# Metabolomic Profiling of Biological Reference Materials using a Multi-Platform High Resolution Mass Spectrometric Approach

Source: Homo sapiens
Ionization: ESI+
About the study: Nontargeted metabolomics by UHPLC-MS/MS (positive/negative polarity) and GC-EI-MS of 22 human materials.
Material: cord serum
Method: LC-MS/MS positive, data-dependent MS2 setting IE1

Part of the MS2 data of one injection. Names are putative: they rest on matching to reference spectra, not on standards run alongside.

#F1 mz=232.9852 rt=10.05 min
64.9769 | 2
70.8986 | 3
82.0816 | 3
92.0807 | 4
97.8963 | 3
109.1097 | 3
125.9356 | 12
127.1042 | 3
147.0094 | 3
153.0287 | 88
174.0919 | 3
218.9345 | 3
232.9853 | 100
Unknown.

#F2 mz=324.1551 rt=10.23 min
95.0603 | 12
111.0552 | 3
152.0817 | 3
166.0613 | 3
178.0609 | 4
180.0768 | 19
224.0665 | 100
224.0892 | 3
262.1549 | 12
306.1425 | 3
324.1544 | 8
Ion formula C15H22N3O5+; adduct and structure open.
Assigned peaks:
- m/z 324.1544 C15H22N3O5+ precursor
- m/z 262.1549 C14H20N3O2+ (CH2O3 lost)
- m/z 224.0665 C9H10N3O4+
- m/z 180.0768 C8H10N3O2+
- m/z 178.0609 C8H8N3O2+
- m/z 95.0603 C5H7N2+

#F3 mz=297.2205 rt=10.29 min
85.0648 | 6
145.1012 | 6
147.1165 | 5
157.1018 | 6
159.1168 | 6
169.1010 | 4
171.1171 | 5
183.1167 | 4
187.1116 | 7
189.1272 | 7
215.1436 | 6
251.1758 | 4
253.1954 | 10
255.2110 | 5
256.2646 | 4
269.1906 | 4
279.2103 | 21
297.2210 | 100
Ion formula C21H29O+; adduct and structure open. Likely class: Steroids and steroid derivatives.
Assigned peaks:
- m/z 297.2210 C21H29O+ precursor
- m/z 279.2103 C21H27+ (H2O lost)
- m/z 269.1906 C19H25O+ (C2H4 lost)
- m/z 255.2110 C19H27+ (C2H2O lost)
- m/z 253.1954 C19H25+ (C2H4O lost)
- m/z 215.1436 C15H19O+ (C6H10 lost)
- m/z 189.1272 C13H17O+
- m/z 187.1116 C13H15O+
- m/z 183.1167 C14H15+
- m/z 171.1171 C13H15+
- m/z 169.1010 C13H13+
- m/z 159.1168 C12H15+
- m/z 157.1018 C12H13+
- m/z 147.1165 C11H15+
- m/z 145.1012 C11H13+
- m/z 85.0648 C5H9O+

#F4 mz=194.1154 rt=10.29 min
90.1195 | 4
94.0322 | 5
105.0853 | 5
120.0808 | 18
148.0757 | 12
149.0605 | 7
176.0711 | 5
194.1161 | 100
No confident match or formula.

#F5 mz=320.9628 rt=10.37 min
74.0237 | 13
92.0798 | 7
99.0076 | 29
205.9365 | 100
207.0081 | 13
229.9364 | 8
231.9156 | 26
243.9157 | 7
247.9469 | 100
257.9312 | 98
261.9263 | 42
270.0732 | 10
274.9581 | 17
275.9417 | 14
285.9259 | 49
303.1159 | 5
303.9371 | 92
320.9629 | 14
Ion C10H11BrClN2O3+, likely [M+H]+ of C10H10BrClN2O3; structure open.
Assigned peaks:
- m/z 320.9629 C10H11BrClN2O3+ precursor
- m/z 303.9371 C10H8BrClNO3+ (NH3 lost)
- m/z 285.9259 C10H6BrClNO2+ (H2O + NH3 lost)
- m/z 275.9417 C9H8BrClNO2+ (CH3NO lost)
- m/z 274.9581 C9H9BrClN2O+ (CH2O2 lost)
- m/z 261.9263 C8H6BrClNO2+ (C2H5NO lost)
- m/z 257.9312 C9H6BrClNO+ (CH5NO2 lost)
- m/z 247.9469 C8H8BrClNO+ (C2H3NO2 lost)
- m/z 243.9157 C8H4BrClNO+ (C2H7NO2 lost)
- m/z 231.9156 C7H4BrClNO+ (C3H7NO2 lost)
- m/z 229.9364 C8H6BrClN+ (C2H5NO3 lost)
- m/z 207.0081 C10H6ClNO2+•
- m/z 205.9365 C6H6BrClN+
- m/z 99.0076 C4H3O3+
- m/z 74.0237 C2H4NO2+

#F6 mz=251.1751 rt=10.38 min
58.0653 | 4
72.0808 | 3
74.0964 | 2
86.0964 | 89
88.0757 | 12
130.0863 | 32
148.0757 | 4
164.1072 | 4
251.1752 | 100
Neutral formula C14H22N2O2 ([M+H]+); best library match Lidocaine-N-Oxide, SMILES CC[N+]([O-])(CC)CC(=O)Nc1c(C)cccc1C. (Organic acids and derivatives / Carboxylic acids and derivatives).
Assigned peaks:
- m/z 251.1752 C14H23N2O2+ precursor
- m/z 164.1072 C10H14NO+ (C4H9NO lost)
- m/z 148.0757 C9H10NO+
- m/z 130.0863 C6H12NO2+
- m/z 88.0757 C4H10NO+
- m/z 86.0964 C5H12N+
- m/z 74.0964 C4H12N+
- m/z 72.0808 C4H10N+
- m/z 58.0653 C3H8N+

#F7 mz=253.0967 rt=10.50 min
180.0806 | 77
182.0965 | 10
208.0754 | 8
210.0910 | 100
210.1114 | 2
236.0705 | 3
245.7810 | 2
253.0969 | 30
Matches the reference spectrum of Carbamazepine-10,11-epoxide. Formula C15H12N2O2, ion [M+H]+, structure NC(=O)N1c2ccccc2C2OC2c2ccccc21.
Assigned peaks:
- m/z 253.0969 C15H13N2O2+ precursor
- m/z 236.0705 C15H10NO2+ (NH3 lost)
- m/z 210.0910 C14H12NO+ (HNCO lost)
- m/z 208.0754 C14H10NO+ (CH3NO lost)
- m/z 182.0965 C13H12N+ (C2HNO2 lost)
- m/z 180.0806 C13H10N+ (C2H3NO2 lost)

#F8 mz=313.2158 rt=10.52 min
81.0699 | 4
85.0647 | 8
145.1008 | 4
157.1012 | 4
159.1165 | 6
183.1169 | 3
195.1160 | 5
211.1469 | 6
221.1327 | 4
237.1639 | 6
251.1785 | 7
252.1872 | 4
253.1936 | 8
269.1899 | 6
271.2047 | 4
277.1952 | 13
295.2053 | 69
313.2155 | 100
Ion formula C21H29O2+; adduct and structure open.
Assigned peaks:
- m/z 313.2155 C21H29O2+ precursor
- m/z 295.2053 C21H27O+ (H2O lost)
- m/z 277.1952 C21H25+ (2 H2O lost)
- m/z 271.2047 C19H27O+ (C2H2O lost)
- m/z 269.1899 C19H25O+ (C2H4O lost)
- m/z 251.1785 C19H23+ (C2H6O2 lost)
- m/z 237.1639 C18H21+ (C3H8O2 lost)
- m/z 195.1160 C15H15+
- m/z 183.1169 C14H15+
- m/z 159.1165 C12H15+
- m/z 157.1012 C12H13+
- m/z 145.1008 C11H13+
- m/z 85.0647 C5H9O+
- m/z 81.0699 C6H9+

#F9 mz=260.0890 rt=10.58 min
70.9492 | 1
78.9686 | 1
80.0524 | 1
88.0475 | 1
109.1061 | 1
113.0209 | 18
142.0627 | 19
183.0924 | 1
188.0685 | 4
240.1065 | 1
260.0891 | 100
[M+Na]+ of C12H15NO4: N-lactoyl-phenylalanine, CC(O)C(=O)NC(Cc1ccccc1)C(=O)O. Likely class: Carboxylic acids and derivatives.
Ranked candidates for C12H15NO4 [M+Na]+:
- N-lactoyl-phenylalanine, CC(O)C(=O)NC(Cc1ccccc1)C(=O)O 0.92
- something else 0.08
Assigned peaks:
- m/z 260.0891 C12H15NNaO4+ precursor
- m/z 188.0685 C9H11NNaO2+ (C3H4O2 lost)
- m/z 142.0627 C8H9NNa+
- m/z 113.0209 C3H6NaO3+

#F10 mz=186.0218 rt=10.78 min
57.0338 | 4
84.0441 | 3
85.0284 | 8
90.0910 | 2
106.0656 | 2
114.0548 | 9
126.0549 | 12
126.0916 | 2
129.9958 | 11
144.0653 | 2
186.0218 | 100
Ion C7H8NO3S+, likely [M+H]+ of C7H7NO3S; structure open.
Assigned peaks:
- m/z 186.0218 C7H8NO3S+ precursor
- m/z 129.9958 C4H4NO2S+ (C3H4O lost)
- m/z 126.0549 C6H8NO2+ (COS lost)
- m/z 114.0548 C5H8NO2+ (C2OS lost)
- m/z 106.0656 C7H8N+ (SO3 lost)
- m/z 85.0284 C4H5O2+
- m/z 84.0441 C4H6NO+
- m/z 57.0338 C3H5O+

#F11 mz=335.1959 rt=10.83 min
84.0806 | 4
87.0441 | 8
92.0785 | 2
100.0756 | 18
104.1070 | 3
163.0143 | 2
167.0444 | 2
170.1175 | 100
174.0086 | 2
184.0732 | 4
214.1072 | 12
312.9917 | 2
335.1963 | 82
Ion C18H27N2O4+, likely [M+H]+ of C18H26N2O4; structure open.
Assigned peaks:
- m/z 335.1963 C18H27N2O4+ precursor
- m/z 214.1072 C10H16NO4+
- m/z 170.1175 C9H16NO2+
- m/z 100.0756 C5H10NO+
- m/z 87.0441 C4H7O2+

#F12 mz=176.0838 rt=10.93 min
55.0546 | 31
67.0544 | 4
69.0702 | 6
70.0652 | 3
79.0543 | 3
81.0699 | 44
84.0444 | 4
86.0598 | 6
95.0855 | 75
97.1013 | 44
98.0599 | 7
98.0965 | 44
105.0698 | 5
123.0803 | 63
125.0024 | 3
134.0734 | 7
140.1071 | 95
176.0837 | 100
Ion formula C8H15ClNO+; adduct and structure open.
Assigned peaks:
- m/z 176.0837 C8H15ClNO+ precursor
- m/z 140.1071 C8H14NO+ (HCl lost)
- m/z 134.0734 C6H13ClN+ (C2H2O lost)
- m/z 98.0965 C6H12N+ (C2H3ClO lost)
- m/z 98.0599 C5H8NO+ (C3H7Cl lost)
- m/z 97.1013 C7H13+ (CH2ClNO lost)
- m/z 95.0855 C7H11+ (CH4ClNO lost)
- m/z 86.0598 C4H8NO+ (C4H7Cl lost)
- m/z 84.0444 C4H6NO+ (C4H9Cl lost)
- m/z 81.0699 C6H9+ (C2H6ClNO lost)
- m/z 69.0702 C5H9+
- m/z 67.0544 C5H7+
- m/z 55.0546 C4H7+

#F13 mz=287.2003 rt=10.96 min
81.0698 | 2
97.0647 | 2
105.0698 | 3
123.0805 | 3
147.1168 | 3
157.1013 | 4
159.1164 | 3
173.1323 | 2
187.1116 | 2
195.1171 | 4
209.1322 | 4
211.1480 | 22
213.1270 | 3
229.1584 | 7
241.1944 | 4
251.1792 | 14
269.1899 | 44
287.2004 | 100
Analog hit: androstanedione | CC12CCC3C(CCC4CC(=O)CCC43C)C1CCC2=O | [M+H]+ | delta -2.0157 | -H2. So [M+H]+ of C19H26O2. Suggests two fewer hydrogens (one more ring or double bond). The link is tentative.
Assigned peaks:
- m/z 287.2004 C19H27O2+ precursor
- m/z 269.1899 C19H25O+ (H2O lost)
- m/z 251.1792 C19H23+ (2 H2O lost)
- m/z 241.1944 C18H25+ (CH2O2 lost)
- m/z 229.1584 C16H21O+ (C3H6O lost)
- m/z 213.1270 C15H17O+ (C4H10O lost)
- m/z 211.1480 C16H19+ (C3H8O2 lost)
- m/z 209.1322 C16H17+ (C3H10O2 lost)
- m/z 187.1116 C13H15O+
- m/z 173.1323 C13H17+
- m/z 159.1164 C12H15+
- m/z 157.1013 C12H13+
- m/z 147.1168 C11H15+
- m/z 123.0805 C8H11O+
- m/z 105.0698 C8H9+
- m/z 97.0647 C6H9O+
- m/z 81.0698 C6H9+

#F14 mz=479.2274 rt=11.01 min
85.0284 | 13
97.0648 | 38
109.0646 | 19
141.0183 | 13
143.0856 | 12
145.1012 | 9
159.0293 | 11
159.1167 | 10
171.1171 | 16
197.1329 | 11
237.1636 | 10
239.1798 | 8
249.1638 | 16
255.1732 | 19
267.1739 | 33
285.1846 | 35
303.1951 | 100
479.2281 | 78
Ion C25H35O9+, likely [M+H]+ of C25H34O9; structure open. Likely class: Steroids and steroid derivatives.
Ranked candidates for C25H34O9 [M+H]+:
- 4-Hadg, CC12CCC3C(CCC4=C(OC5OC(C(=O)O)C(O)C(O)C5O)C(=O)CCC43C)C1CCC2=O 0.07
- CC12CCC(=O)C=C1CCC1C2CCC2(C)C(OC3OC(C(=O)O)C(O)C(O)C3O)C(=O)CC12 (in silico) 0.03
- something else 0.90
Assigned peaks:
- m/z 479.2281 C25H35O9+ precursor
- m/z 303.1951 C19H27O3+
- m/z 285.1846 C19H25O2+
- m/z 267.1739 C19H23O+
- m/z 255.1732 C18H23O+
- m/z 249.1638 C19H21+
- m/z 239.1798 C18H23+
- m/z 237.1636 C18H21+
- m/z 197.1329 C15H17+
- m/z 171.1171 C13H15+
- m/z 159.1167 C12H15+
- m/z 159.0293 C6H7O5+
- m/z 145.1012 C11H13+
- m/z 143.0856 C11H11+
- m/z 141.0183 C6H5O4+
- m/z 109.0646 C7H9O+
- m/z 97.0648 C6H9O+
- m/z 85.0284 C4H5O2+

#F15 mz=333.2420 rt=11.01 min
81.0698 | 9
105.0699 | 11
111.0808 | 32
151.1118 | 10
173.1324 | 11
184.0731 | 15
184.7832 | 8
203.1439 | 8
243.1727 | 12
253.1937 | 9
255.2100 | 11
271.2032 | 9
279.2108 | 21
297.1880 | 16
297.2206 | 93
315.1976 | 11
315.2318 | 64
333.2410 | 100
Ion formula C21H33O3+; adduct and structure open. Likely class: Steroids and steroid derivatives.
Assigned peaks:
- m/z 333.2410 C21H33O3+ precursor
- m/z 315.2318 C21H31O2+ (H2O lost)
- m/z 297.2206 C21H29O+ (2 H2O lost)
- m/z 279.2108 C21H27+ (3 H2O lost)
- m/z 255.2100 C19H27+ (C2H6O3 lost)
- m/z 203.1439 C14H19O+
- m/z 173.1324 C13H17+
- m/z 151.1118 C10H15O+
- m/z 111.0808 C7H11O+
- m/z 105.0699 C8H9+
- m/z 81.0698 C6H9+

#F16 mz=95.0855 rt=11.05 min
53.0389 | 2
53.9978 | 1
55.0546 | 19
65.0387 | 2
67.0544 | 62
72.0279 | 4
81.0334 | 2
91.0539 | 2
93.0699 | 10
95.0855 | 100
Ion formula C7H11+; adduct and structure open.
Assigned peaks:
- m/z 95.0855 C7H11+ precursor
- m/z 67.0544 C5H7+ (C2H4 lost)
- m/z 55.0546 C4H7+ (C3H4 lost)

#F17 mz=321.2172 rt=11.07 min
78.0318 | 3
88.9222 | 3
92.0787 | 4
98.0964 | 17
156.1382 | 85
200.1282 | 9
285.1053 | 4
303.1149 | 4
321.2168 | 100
Ion C18H29N2O3+, likely [M+H]+ of C18H28N2O3; structure open.
Assigned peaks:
- m/z 321.2168 C18H29N2O3+ precursor
- m/z 200.1282 C10H18NO3+
- m/z 156.1382 C9H18NO+
- m/z 98.0964 C6H12N+

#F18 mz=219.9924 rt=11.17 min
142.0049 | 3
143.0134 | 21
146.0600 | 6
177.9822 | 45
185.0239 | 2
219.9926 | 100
Ion C8H8Cl2NO2+, likely [M+H]+ of C8H7Cl2NO2; structure open.
Ranked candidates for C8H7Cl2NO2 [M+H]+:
- N-(3,5-dichloro-4-hydroxyphenyl)acetamide, CC(=O)Nc1cc(Cl)c(O)c(Cl)c1 0.46
- N-(2,5-dichloro-4-hydroxyphenyl)acetamide, CC(=O)Nc1cc(Cl)c(O)cc1Cl 0.03
- something else 0.51
Assigned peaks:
- m/z 219.9926 C8H8Cl2NO2+ precursor
- m/z 177.9822 C6H6Cl2NO+ (C2H2O lost)
- m/z 143.0134 C6H6ClNO+•
- m/z 142.0049 C6H5ClNO+ (C2H3ClO lost)

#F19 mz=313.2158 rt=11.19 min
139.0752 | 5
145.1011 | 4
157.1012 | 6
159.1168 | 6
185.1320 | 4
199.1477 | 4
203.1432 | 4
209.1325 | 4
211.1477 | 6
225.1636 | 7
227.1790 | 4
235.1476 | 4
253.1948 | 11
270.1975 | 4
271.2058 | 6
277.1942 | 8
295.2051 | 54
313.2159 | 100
Ion formula C21H29O2+; adduct and structure open.
Assigned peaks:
- m/z 313.2159 C21H29O2+ precursor
- m/z 295.2051 C21H27O+ (H2O lost)
- m/z 277.1942 C21H25+ (2 H2O lost)
- m/z 271.2058 C19H27O+ (C2H2O lost)
- m/z 253.1948 C19H25+ (C2H4O2 lost)
- m/z 235.1476 C18H19+ (C3H10O2 lost)
- m/z 227.1790 C17H23+ (C4H6O2 lost)
- m/z 225.1636 C17H21+ (C4H8O2 lost)
- m/z 211.1477 C16H19+
- m/z 209.1325 C16H17+
- m/z 203.1432 C14H19O+
- m/z 199.1477 C15H19+
- m/z 185.1320 C14H17+
- m/z 159.1168 C12H15+
- m/z 157.1012 C12H13+
- m/z 145.1011 C11H13+
- m/z 139.0752 C8H11O2+

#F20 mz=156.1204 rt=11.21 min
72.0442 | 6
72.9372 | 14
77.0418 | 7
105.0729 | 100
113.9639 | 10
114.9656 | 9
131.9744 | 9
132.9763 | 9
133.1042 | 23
Not annotated.

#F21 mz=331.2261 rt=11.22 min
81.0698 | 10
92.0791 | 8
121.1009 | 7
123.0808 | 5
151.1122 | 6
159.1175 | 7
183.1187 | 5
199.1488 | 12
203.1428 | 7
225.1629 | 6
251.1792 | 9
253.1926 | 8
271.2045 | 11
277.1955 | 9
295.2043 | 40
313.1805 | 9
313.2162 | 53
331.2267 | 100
Ion formula C21H31O3+; adduct and structure open. Likely class: Steroids and steroid derivatives.
Ranked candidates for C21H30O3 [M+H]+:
- 16,17-Epoxypregnenolone, CC(=O)C12OC1CC1C3CC=C4CC(O)CCC4(C)C3CCC12C 0.10
- CC(=O)C1CCC2C3CC(=O)C4CC(=O)CCC4(C)C3CCC12C 0.08
- CC(=O)C12CC3C4CC=C5CC(O)CCC5(C)C4CCC3(C)C1O2 0.08
- tupipregnenolone, CC(=O)C1=CCC2C3CC=C4CC(O)CC(O)C4(C)C3CCC12C 0.06
- something else 0.68
Assigned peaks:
- m/z 331.2267 C21H31O3+ precursor
- m/z 313.2162 C21H29O2+ (H2O lost)
- m/z 277.1955 C21H25+ (3 H2O lost)
- m/z 271.2045 C19H27O+ (C2H4O2 lost)
- m/z 251.1792 C19H23+ (C2H8O3 lost)
- m/z 225.1629 C17H21+
- m/z 203.1428 C14H19O+
- m/z 199.1488 C15H19+
- m/z 159.1175 C12H15+
- m/z 151.1122 C10H15O+
- m/z 123.0808 C8H11O+
- m/z 121.1009 C9H13+
- m/z 81.0698 C6H9+

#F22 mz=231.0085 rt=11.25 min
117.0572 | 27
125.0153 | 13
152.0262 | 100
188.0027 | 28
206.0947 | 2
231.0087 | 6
Ion C9H9Cl2N2O+, likely [M+H]+ of C9H8Cl2N2O; structure open.
Assigned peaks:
- m/z 231.0087 C9H9Cl2N2O+ precursor
- m/z 188.0027 C8H8Cl2N+ (HNCO lost)
- m/z 152.0262 C8H7ClN+ (CH2ClNO lost)
- m/z 125.0153 C7H6Cl+
- m/z 117.0572 C8H7N+•

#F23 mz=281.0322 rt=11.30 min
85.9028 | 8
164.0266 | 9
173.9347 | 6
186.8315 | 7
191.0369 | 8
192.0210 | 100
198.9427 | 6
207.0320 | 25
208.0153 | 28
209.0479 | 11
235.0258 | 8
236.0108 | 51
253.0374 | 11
Ion formula C12H10ClN2O4+; adduct and structure open.
Ranked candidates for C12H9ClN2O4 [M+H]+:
- O=C1NC2(C(=O)O)CCC(=O)N2c2ccc(Cl)cc21 0.10
- something else 0.90
Assigned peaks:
- m/z 253.0374 C11H10ClN2O3+ (CO lost)
- m/z 236.0108 C11H7ClNO3+ (CH3NO lost)
- m/z 209.0479 C10H10ClN2O+ (C2O3 lost)
- m/z 208.0153 C10H7ClNO2+ (C2H3NO2 lost)
- m/z 207.0320 C10H8ClN2O+ (C2H2O3 lost)
- m/z 192.0210 C10H7ClNO+ (C2H3NO3 lost)
- m/z 191.0369 C10H8ClN2+ (C2H2O4 lost)
- m/z 164.0266 C9H7ClN+

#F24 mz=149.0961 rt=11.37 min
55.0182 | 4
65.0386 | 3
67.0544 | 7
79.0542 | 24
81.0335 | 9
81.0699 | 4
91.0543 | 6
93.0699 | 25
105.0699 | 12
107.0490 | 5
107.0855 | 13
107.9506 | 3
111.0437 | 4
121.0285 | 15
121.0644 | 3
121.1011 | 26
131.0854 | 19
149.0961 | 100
Ion formula C10H13O+; adduct and structure open.
Assigned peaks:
- m/z 149.0961 C10H13O+ precursor
- m/z 131.0854 C10H11+ (H2O lost)
- m/z 121.1011 C9H13+ (CO lost)
- m/z 121.0644 C8H9O+ (C2H4 lost)
- m/z 107.0855 C8H11+ (C2H2O lost)
- m/z 107.0490 C7H7O+ (C3H6 lost)
- m/z 105.0699 C8H9+ (C2H4O lost)
- m/z 93.0699 C7H9+ (C3H4O lost)
- m/z 91.0543 C7H7+ (C3H6O lost)
- m/z 81.0699 C6H9+ (C4H4O lost)
- m/z 81.0335 C5H5O+ (C5H8 lost)
- m/z 79.0542 C6H7+ (C4H6O lost)
- m/z 67.0544 C5H7+ (C5H6O lost)
- m/z 65.0386 C5H5+ (C5H8O lost)
- m/z 55.0182 C3H3O+ (C7H10 lost)

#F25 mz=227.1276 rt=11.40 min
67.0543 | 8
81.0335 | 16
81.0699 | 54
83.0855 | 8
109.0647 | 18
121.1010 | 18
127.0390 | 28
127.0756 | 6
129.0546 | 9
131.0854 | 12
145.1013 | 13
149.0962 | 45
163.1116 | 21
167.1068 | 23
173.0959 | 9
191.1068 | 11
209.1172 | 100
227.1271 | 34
Ion C12H19O4+, likely [M+H]+ of C12H18O4; structure open.
Assigned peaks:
- m/z 227.1271 C12H19O4+ precursor
- m/z 209.1172 C12H17O3+ (H2O lost)
- m/z 191.1068 C12H15O2+ (2 H2O lost)
- m/z 173.0959 C12H13O+ (3 H2O lost)
- m/z 167.1068 C10H15O2+ (C2H4O2 lost)
- m/z 163.1116 C11H15O+ (CH2O2 + H2O lost)
- m/z 149.0962 C10H13O+ (C2H6O3 lost)
- m/z 145.1013 C11H13+ (CH6O4 lost)
- m/z 131.0854 C10H11+ (C2H8O4 lost)
- m/z 129.0546 C6H9O3+ (C6H10O lost)
- m/z 127.0756 C7H11O2+
- m/z 127.0390 C6H7O3+
- m/z 121.1010 C9H13+
- m/z 109.0647 C7H9O+
- m/z 83.0855 C6H11+
- m/z 81.0699 C6H9+
- m/z 81.0335 C5H5O+
- m/z 67.0543 C5H7+

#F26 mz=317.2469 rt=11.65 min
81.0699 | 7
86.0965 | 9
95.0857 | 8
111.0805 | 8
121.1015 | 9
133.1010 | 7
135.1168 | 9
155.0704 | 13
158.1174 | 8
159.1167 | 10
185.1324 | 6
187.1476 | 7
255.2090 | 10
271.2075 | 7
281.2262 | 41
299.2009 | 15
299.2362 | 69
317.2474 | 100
C21H33O2+ fits the precursor and fragments; [M+H]+ of C21H32O2. Structure not assigned.
Assigned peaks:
- m/z 317.2474 C21H33O2+ precursor
- m/z 299.2362 C21H31O+ (H2O lost)
- m/z 281.2262 C21H29+ (2 H2O lost)
- m/z 187.1476 C14H19+
- m/z 185.1324 C14H17+
- m/z 159.1167 C12H15+
- m/z 135.1168 C10H15+
- m/z 133.1010 C10H13+
- m/z 121.1015 C9H13+
- m/z 111.0805 C7H11O+
- m/z 95.0857 C7H11+
- m/z 81.0699 C6H9+

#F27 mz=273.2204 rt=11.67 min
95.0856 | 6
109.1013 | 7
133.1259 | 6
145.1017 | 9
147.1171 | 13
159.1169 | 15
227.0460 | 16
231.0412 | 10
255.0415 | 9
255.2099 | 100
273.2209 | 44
Ion formula C19H29O+; adduct and structure open. Likely class: Steroids and steroid derivatives.
Assigned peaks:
- m/z 273.2209 C19H29O+ precursor
- m/z 255.2099 C19H27+ (H2O lost)
- m/z 159.1169 C12H15+
- m/z 147.1171 C11H15+
- m/z 145.1017 C11H13+
- m/z 109.1013 C8H13+
- m/z 95.0856 C7H11+

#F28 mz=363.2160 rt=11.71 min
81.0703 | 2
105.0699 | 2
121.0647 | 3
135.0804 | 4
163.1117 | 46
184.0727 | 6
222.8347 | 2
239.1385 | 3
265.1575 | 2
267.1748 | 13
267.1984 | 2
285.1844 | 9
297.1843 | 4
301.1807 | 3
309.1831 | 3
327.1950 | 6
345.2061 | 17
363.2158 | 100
Ion formula C21H31O5+; adduct and structure open. Likely class: Steroids and steroid derivatives.
Assigned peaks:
- m/z 363.2158 C21H31O5+ precursor
- m/z 345.2061 C21H29O4+ (H2O lost)
- m/z 327.1950 C21H27O3+ (2 H2O lost)
- m/z 301.1807 C19H25O3+ (C2H6O2 lost)
- m/z 297.1843 C20H25O2+ (CH6O3 lost)
- m/z 285.1844 C19H25O2+ (C2H6O3 lost)
- m/z 267.1748 C19H23O+ (C2H8O4 lost)
- m/z 184.0727 C9H12O4+•
- m/z 163.1117 C11H15O+
- m/z 135.0804 C9H11O+
- m/z 121.0647 C8H9O+
- m/z 105.0699 C8H9+
- m/z 81.0703 C6H9+

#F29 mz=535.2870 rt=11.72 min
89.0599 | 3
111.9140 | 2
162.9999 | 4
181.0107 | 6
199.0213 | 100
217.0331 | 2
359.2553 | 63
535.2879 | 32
Ion C27H44NaO9+, likely [M+Na]+ of C27H44O9; structure open. Likely class: Steroids and steroid derivatives.
Ranked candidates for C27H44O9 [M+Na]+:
- Pregnanetriol 3a-O-b-glucuronide, CC(O)C1(O)CCC2C3CCC4CC(OC5OC(C(=O)O)C(O)C(O)C5O)CCC4(C)C3CCC21C 0.12
- CC(O)C1CCC2C3CC(O)C4CC(OC5OC(C(=O)O)C(O)C(O)C5O)CCC4(C)C3CCC12C 0.12
- CC(O)C1CCC2C3CC(OC4OC(C(=O)O)C(O)C(O)C4O)C4CC(O)CCC4(C)C3CCC12C 0.07
- CC(OC1OC(C(=O)O)C(O)C(O)C1O)C1CCC2C3CC(O)C4CC(O)CCC4(C)C3CCC12C 0.03
- something else 0.66
Assigned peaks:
- m/z 535.2879 C27H44NaO9+ precursor
- m/z 359.2553 C21H36NaO3+
- m/z 199.0213 C6H8NaO6+
- m/z 181.0107 C6H6NaO5+
